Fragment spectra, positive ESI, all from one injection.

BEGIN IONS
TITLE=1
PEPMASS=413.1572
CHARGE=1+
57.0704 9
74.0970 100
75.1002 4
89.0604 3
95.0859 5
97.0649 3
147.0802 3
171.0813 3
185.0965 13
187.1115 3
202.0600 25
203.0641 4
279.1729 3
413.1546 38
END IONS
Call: No annotation. RT = 4.2 min

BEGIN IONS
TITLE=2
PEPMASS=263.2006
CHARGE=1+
81.0704 20 C6H9+
93.0703 17 C7H9+
95.0860 50 C7H11+
97.0652 22 C6H9O+
107.0859 22 C8H11+
109.0651 57 C7H9O+
109.1015 21 C8H13+
111.0807 36 C7H11O+
123.0806 100 C8H11O+
135.1169 42
227.1791 17 C17H23+
233.1897 11 C16H25O+
245.1898 15 C17H25O+
263.2004 61 C17H27O2+ (precursor)
END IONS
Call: Composition C17H27O2+; not identified further. (p = 1.00). RT = 4.2 min

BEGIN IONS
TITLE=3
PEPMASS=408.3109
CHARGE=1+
57.0707 13 C4H9+
59.0497 3
69.0338 3
74.0970 100 C4H12N+
75.1001 3
95.0499 3
106.8749 2
109.1006 3
149.0956 3
220.1264 8
317.2116 14
318.2133 3
END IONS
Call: Composition C24H42NO4+; not identified further. (p = 0.95). RT = 4.2 min

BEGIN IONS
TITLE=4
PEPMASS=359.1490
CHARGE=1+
74.0970 27
129.0699 8 C10H9+
131.0495 9 C9H7O+
137.0597 47 C8H9O2+
151.0390 100 C8H7O3+
151.0747 7 C9H11O2+
152.0422 10
157.0645 12 C11H9O+
161.0595 7 C10H9O2+
163.0748 8 C10H11O2+
189.0910 31 C12H13O2+
218.0022 10
291.1008 9
341.1374 11
END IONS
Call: C20H23O6+; most likely C20H22O6 as [M+H]+. No structure assigned. (p = 0.91). RT = 4.2 min.
Structure candidates for C20H22O6 [M+H]+, most likely first: COc1cc(C(=O)C2COC(c3ccc(O)c(OC)c3)C2C)ccc1O (4%); COc1cc(CC2COCC2C(=O)c2ccc(O)c(OC)c2)ccc1O (4%); pinoresinol, COc1cc(C2OCC3C(c4ccc(O)c(OC)c4)OCC23)ccc1O (3%); not listed (89%)

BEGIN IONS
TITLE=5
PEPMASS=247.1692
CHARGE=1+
81.0705 18 C6H9+
93.0704 43 C7H9+
95.0859 10 C7H11+
105.0703 8 C8H9+
107.0855 10 C8H11+
119.0857 8 C9H11+
121.1013 21
139.1121 8 C9H15O+
145.1012 33
159.1167 12
167.1066 8 C10H15O2+
201.1638 100 C15H21+
202.1671 18
247.1692 19 C16H23O2+ (precursor)
END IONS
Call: Composition C16H23O2+; not identified further. (p = 1.00). RT = 4.3 min

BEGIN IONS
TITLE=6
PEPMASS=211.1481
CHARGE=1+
69.0704 6 C5H9+
81.0704 8 C6H9+
95.0857 6 C7H11+
117.0703 4 C9H9+
129.0702 5 C10H9+
141.0005 13
141.0700 17 C11H9+
143.0855 5 C11H11+
155.0855 100 C12H11+
156.0889 14
158.0273 5
169.1010 13 C13H13+
183.1167 8 C14H15+
211.1482 42 C16H19+ (precursor)
END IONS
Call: Composition C16H19+; not identified further. (p = 0.99). RT = 4.3 min

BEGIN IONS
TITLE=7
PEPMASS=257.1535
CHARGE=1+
69.0705 9 C5H9+
81.0703 8 C6H9+
95.0859 11 C7H11+
117.0700 16 C9H9+
131.0856 11 C10H11+
143.0854 11 C11H11+
155.0855 82 C12H11+
156.0887 10
169.1011 12 C13H13+
183.1165 10 C14H15+
211.1090 8
211.1480 100 C16H19+
212.1516 20
257.1538 8 C17H21O2+ (precursor)
END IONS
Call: Composition C17H21O2+; not identified further. (p = 1.00). RT = 4.3 min

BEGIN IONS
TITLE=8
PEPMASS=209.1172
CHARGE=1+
93.0704 12 C7H9+
105.0702 51 C8H9+
107.0858 9 C8H11+
119.0859 8 C9H11+
121.1014 25
135.1167 12
145.1012 41
147.1168 24
155.0856 13 C12H11+
163.1117 100 C11H15O+
164.1154 12
169.1014 7
191.1064 12 C12H15O2+
209.1165 48 C12H17O3+ (precursor)
END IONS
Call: Composition C12H17O3+; not identified further. (p = 1.00). RT = 4.4 min

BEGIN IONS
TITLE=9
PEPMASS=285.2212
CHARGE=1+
81.0704 50 C6H9+
95.0861 55 C7H11+
107.0859 42 C8H11+
131.0856 100 C10H11+
133.1013 62
145.1010 45
159.1172 55
169.1010 46 C13H13+
173.1325 65 C13H17+
185.1327 50 C14H17+
197.1328 50 C15H17+
199.1482 83 C15H19+
225.1637 46 C17H21+
285.2207 52 C20H29O+ (precursor)
END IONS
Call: Composition C20H29O+; not identified further. (p = 1.00). RT = 4.4 min

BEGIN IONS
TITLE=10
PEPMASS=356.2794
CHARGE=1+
57.0705 9 C4H9+
74.0970 100
81.0703 9 C6H9+
91.0578 14
93.0702 9 C7H9+
95.0859 10 C7H11+
107.0855 11 C8H11+
119.0856 9 C9H11+
121.1015 9
133.1013 11
137.0596 11 C8H9O2+
147.1166 11
159.1168 11
224.2832 11
END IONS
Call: Composition C20H38NO4+; not identified further. (p = 1.00). RT = 4.4 min

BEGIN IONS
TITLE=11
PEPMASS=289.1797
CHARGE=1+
81.0704 9 C6H9+
97.0651 21 C6H9O+
133.1012 10
145.1018 11
147.0802 15 C10H11O+
147.1169 16
159.1163 9
169.1013 11 C13H13+
171.1168 24 C13H15+
173.0964 11 C12H13O+
211.1479 15 C16H19+
229.1587 100 C16H21O+
230.1630 22
289.1799 64 C18H25O3+ (precursor)
END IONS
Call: Composition C18H25O3+; not identified further. (p = 1.00). RT = 4.4 min

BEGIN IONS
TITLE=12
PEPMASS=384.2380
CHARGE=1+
57.0705 11 C4H9+
69.0338 6 C4H5O+
74.0970 100
83.0497 26 C5H7O+
95.0859 6 C7H11+
107.0856 8 C8H11+
109.1014 5 C8H13+
119.0854 6 C9H11+
121.1015 5
123.0810 5 C8H11O+
133.1006 5
147.0796 6
159.1163 7
303.3275 5
END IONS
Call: Composition C20H34NO6+; not identified further. (p = 0.98). RT = 4.5 min

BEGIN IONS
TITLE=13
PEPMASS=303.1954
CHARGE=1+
59.0499 15
81.0704 14 C6H9+
93.0703 13 C7H9+
95.0860 17 C7H11+
105.0702 17 C8H9+
107.0858 33 C8H11+
109.1014 13
119.0857 14 C9H11+
121.1012 12
133.1013 100
134.1043 12
177.0546 12
197.1323 11 C15H17+
199.1475 12 C15H19+
END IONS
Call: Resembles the [M+H]+ spectrum of Eremofortin B (C=C(C)C1CC2(C)C(=CC1=O)C1OC1C(O)C2C, m/z 249.1485); the precursor differs by +C4H6. 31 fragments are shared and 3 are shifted. Ion C19H27O3+, neutral C19H26O3. The scaffold is a hypothesis. RT = 4.5 min

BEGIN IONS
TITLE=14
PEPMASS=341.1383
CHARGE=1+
74.0970 87
107.0859 13 C8H11+
137.0598 100 C8H9O2+
147.0444 11 C9H7O2+
175.0750 13 C11H11O2+
187.0755 18 C12H11O2+
189.0909 13 C12H13O2+
217.0871 13 C13H13O3+
239.0705 11 C15H11O3+
263.1061 17 C18H15O2+
270.0887 25 C16H14O4+•
271.0947 21
291.1012 38 C19H15O3+
323.1266 12
END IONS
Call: Composition C20H21O5+; not identified further. (p = 1.00). RT = 4.6 min

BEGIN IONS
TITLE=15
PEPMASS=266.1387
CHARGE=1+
74.0970 58 C4H12N+
81.0703 32 C6H9+
95.0859 30 C7H11+
148.1124 44 C10H14N+
157.1010 30 C12H13+
160.1118 59 C11H14N+
169.1012 44 C13H13+
171.1168 27 C13H15+
192.1381 100 C12H18NO+
195.1168 50
199.1476 28
206.1167 54
211.1476 48
220.1331 67 C13H18NO2+
END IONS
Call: Composition C14H20NO4+; not identified further. (p = 1.00). RT = 4.7 min

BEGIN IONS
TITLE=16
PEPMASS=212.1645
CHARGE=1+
55.0549 30 C4H7+
57.0706 29 C4H9+
67.0549 41 C5H7+
69.0706 92 C5H9+
81.0704 60 C6H9+
83.0861 96 C6H11+
93.0704 53 C7H9+
95.0859 27 C7H11+
97.0653 29 C6H9O+
107.0858 39 C8H11+
149.1327 88 C11H17+
166.1591 100 C11H20N+
167.1430 28 C11H19O+
212.1645 92 C12H22NO2+ (precursor)
END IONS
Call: Composition C12H22NO2+; not identified further. (p = 1.00). RT = 4.8 min

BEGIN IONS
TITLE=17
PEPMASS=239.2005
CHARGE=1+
81.0704 79 C6H9+
95.0859 100 C7H11+
107.0859 37 C8H11+
109.1014 70 C8H13+
121.1012 40
133.1014 21
135.1170 52
147.1169 27
163.1481 34 C12H19+
191.1792 84 C14H23+
203.1793 49 C15H23+
209.1899 50 C14H25O+
221.1896 22 C15H25O+
239.2010 43 C15H27O2+ (precursor)
END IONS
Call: C15H27O2+; most likely C15H26O2 as [M+H]+. No structure assigned. (p = 0.74). RT = 4.8 min

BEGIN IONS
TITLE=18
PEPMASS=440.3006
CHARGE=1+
57.0342 6 C3H5O+
57.0705 9 C4H9+
59.0498 72 C3H7O+
74.0970 100 C4H12N+
75.1003 3
99.0804 2
117.0914 16 C6H13O2+
167.1054 3
175.1326 3
218.0884 6
END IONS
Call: Composition C24H42NO6+; not identified further. (p = 0.96). RT = 4.8 min

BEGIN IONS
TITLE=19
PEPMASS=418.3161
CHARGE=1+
57.0706 18 C4H9+
71.0861 17 C5H11+
74.0970 100 C4H12N+
75.1005 5
85.1018 11 C6H13+
95.0859 4 C7H11+
107.0859 4
119.0857 3
135.0807 3
149.0229 16 C8H5O3+
168.8920 3
218.1274 8
218.1532 7
335.1822 3
END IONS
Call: Composition C22H44NO6+; not identified further. (p = 1.00). RT = 4.8 min

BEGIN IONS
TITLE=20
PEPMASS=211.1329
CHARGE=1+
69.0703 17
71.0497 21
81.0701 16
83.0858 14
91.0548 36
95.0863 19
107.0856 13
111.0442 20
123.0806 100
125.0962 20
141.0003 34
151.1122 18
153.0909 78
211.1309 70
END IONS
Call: No annotation. RT = 4.8 min

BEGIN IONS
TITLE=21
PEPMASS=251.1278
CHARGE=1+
59.0497 6 C3H7O+
81.0704 6 C6H9+
95.0859 10 C7H11+
123.0442 42 C7H7O2+
136.0520 7
137.0233 100 C7H5O3+
138.0267 10
149.0598 6 C9H9O2+
197.1327 10
205.1222 45 C13H17O2+
206.1256 8
233.1172 90 C14H17O3+
234.1204 16
251.1276 56 C14H19O4+ (precursor)
END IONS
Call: C14H19O4+; most likely C14H18O4 as [M+H]+. No structure assigned. (p = 0.95). RT = 4.8 min

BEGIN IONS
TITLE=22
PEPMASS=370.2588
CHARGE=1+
73.0475 38
74.0970 100 C4H12N+
81.0704 19 C6H9+
91.0580 61
93.0700 16 C7H9+
95.0858 22 C7H11+
133.1011 17
145.1011 24
157.1010 14 C12H13+
218.9321 20
229.1579 46
283.2056 96
284.2095 15
285.0101 43
END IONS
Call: Composition C20H36NO5+; not identified further. (p = 0.91). RT = 4.8 min

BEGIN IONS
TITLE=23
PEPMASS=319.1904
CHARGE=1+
74.0970 24
81.0704 32 C6H9+
95.0859 35 C7H11+
105.0704 24 C8H9+
107.0859 32 C8H11+
109.1012 32 C8H13+
119.0860 26 C9H11+
123.0806 34 C8H11O+
131.0857 33 C10H11+
133.1012 27
147.1169 57
193.1226 48 C12H17O2+
255.1742 100 C18H23O+
273.1838 27
END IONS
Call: Composition C19H27O4+; not identified further. (p = 1.00). RT = 4.9 min

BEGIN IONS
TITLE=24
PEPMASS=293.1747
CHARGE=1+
81.0704 12 C6H9+
95.0859 21 C7H11+
107.0860 10 C8H11+
109.1013 16 C8H13+
123.0803 13 C8H11O+
159.1170 14
171.1169 14 C13H15+
173.0965 12 C12H13O+
201.1636 22 C15H21+
211.1481 14 C16H19+
219.1743 11 C15H23O+
229.1586 57 C16H21O+
247.1692 100 C16H23O2+
248.1728 20
END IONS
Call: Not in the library, but it fragments like a known compound (CC(C(=O)O)=C1CCC2(C)CCC(O)C(C)C2C1=O) offset by +26.0157 = +C2H2. 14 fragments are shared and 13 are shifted. So [M+H]+ of C17H24O4. Treat the relationship as a lead only. RT = 4.9 min

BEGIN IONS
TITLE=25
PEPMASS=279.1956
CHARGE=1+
69.0705 46 C5H9+
81.0704 46 C6H9+
83.0861 23 C6H11+
95.0860 75 C7H11+
109.1015 100 C8H13+
111.1171 44 C8H15+
119.0858 21 C9H11+
123.0806 57 C8H11O+
123.1171 41
137.0962 43 C9H13O+
151.1119 30 C10H15O+
165.0909 32 C10H13O2+
243.1743 30 C17H23O+
261.1850 47 C17H25O2+
END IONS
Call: C17H27O3+; most likely C17H26O3 as [M+H]+. No structure assigned. (p = 0.85). RT = 4.9 min

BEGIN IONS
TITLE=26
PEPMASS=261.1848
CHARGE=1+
67.0550 23 C5H7+
81.0705 35 C6H9+
93.0702 27 C7H9+
95.0860 67 C7H11+
107.0495 22 C7H7O+
109.1015 82 C8H13+
119.0855 20 C9H11+
123.0443 23 C7H7O2+
123.0806 49 C8H11O+
123.1169 32
137.0960 33 C9H13O+
145.1011 20
243.1742 40 C17H23O+
261.1846 100 C17H25O2+ (precursor)
END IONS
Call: Composition C17H25O2+; not identified further. (p = 1.00) May be an in-source fragment of scan 25. RT = 4.9 min

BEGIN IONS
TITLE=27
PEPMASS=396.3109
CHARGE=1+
57.0707 12 C4H9+
59.0496 3
74.0970 100 C4H12N+
75.1001 5
81.0704 3
95.0858 5 C7H11+
101.0601 5 C5H9O2+
107.0857 4
119.0853 4
131.0861 3
137.0596 3
218.0218 14
227.1418 3
303.3368 3
END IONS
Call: Composition C23H42NO4+; not identified further. (p = 0.94). RT = 5.0 min

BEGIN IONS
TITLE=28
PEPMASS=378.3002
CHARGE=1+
55.0549 3
57.0705 8 C4H9+
73.0654 17 C4H9O+
74.0970 100 C4H12N+
75.1003 5
END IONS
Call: Composition C23H40NO3+; not identified further. (p = 0.99). RT = 5.0 min

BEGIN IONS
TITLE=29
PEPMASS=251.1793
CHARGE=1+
59.0499 3
69.0705 4 C5H9+
81.0704 2
95.0856 2
169.1010 2
177.0884 2
181.1004 2
195.1168 74 C15H15+
196.1202 13
209.1333 3
210.1394 2
223.1485 4 C17H19+
236.1557 6
251.1792 100 C19H23+ (precursor)
END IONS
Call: Composition C19H23+; not identified further. (p = 0.99). RT = 5.0 min

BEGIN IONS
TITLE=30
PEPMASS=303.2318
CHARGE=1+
69.0705 24 C5H9+
81.0705 32 C6H9+
95.0859 33 C7H11+
107.0860 24 C8H11+
109.1015 32 C8H13+
119.0855 19 C9H11+
121.1015 21
133.1012 22
145.1012 28
147.1163 19
149.0965 22 C10H13O+
175.1115 19 C12H15O+
285.2192 23
303.2312 100 C20H31O2+ (precursor)
END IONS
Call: Composition C20H31O2+; not identified further. (p = 1.00). RT = 5.1 min.
Structure candidates for C20H30O2 [M+H]+, most likely first: Mibolerone, CC1CC2=CC(=O)CCC2C2CCC3(C)C(CCC3(C)O)C12 (14%); not listed (86%)

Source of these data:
Source given for the study: environmental samples
Mass spectrometer: Q Exactive HF
Preparation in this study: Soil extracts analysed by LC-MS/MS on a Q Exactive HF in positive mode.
Material: forest soil
Method: positive mode LC-MS/MS, Q Exactive HF
Setting: forest
Study: Tuebingen Forest Soil Meta-Metabolome
Keywords: Soil, Meta-Metabolome
MassIVE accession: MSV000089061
